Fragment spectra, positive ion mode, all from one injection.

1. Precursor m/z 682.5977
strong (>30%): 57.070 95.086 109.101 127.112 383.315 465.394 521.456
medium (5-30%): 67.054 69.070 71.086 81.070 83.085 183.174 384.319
Main product ions: 465.394 C29H53O4+, 383.315 C23H43O4+, 57.070 C4H9+. [M+NH4]+ of TG 38:1, C41H76O6 (rule-based lipid annotation). Retention time: 9.7 min.

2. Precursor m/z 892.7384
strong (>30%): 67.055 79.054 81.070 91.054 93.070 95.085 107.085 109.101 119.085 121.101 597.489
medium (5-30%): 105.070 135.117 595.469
Fragments: 107.085 C8H11+, 95.085 C7H11+, 93.070 C7H9+, 81.070 C6H9+, 79.054 C6H7+, 67.055 C5H7+. Lipid: TG 54:8 (C57H94O6, [M+NH4]+). Retention time: 9.8 min.

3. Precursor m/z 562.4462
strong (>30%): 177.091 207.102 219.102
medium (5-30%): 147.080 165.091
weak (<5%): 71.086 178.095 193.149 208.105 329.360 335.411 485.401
Fragments: 219.102 C13H15O3+, 207.102 C12H15O3+, 177.091 C11H13O2+, 165.091 C10H13O2+. The ion is C34H60NO5+. Class: Prenol lipids. Retention time: 9.8 min.

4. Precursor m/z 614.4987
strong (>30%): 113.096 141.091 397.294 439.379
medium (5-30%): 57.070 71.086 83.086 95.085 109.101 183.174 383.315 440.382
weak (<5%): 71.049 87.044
Peaks explained: 439.379 C27H51O4+, 397.294 C23H41O5+, 141.091 C8H13O2+, 113.096 C7H13O+. Tentative composition C35H68NO7+. Retention time: 9.8 min.

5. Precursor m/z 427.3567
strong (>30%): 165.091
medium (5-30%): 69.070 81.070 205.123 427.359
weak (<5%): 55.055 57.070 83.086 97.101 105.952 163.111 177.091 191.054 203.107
Main product ions: 205.123 C13H17O2+, 177.091 C11H13O2+, 165.091 C10H13O2+, 83.086 C6H11+, 81.070 C6H9+, 69.070 C5H9+. The ion is C29H47O2+. Class: Prenol lipids. Retention time: 9.6 min.

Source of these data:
Organism listed for the study: Homo sapiens
MS platform: Q Exactive
Preparation in this study: Thermo Q Exactive, C18 reversed-phase UHPLC, positive polarity data-dependent LC-MS/MS.
Sample: product: Abbot Pro Advance; method: C18 RP-UHPLC, positive mode, Q Exactive; material: baby formula
Project: FOOD Project - Baby Formula
Keywords: metabolomics, gnps, food, baby formula
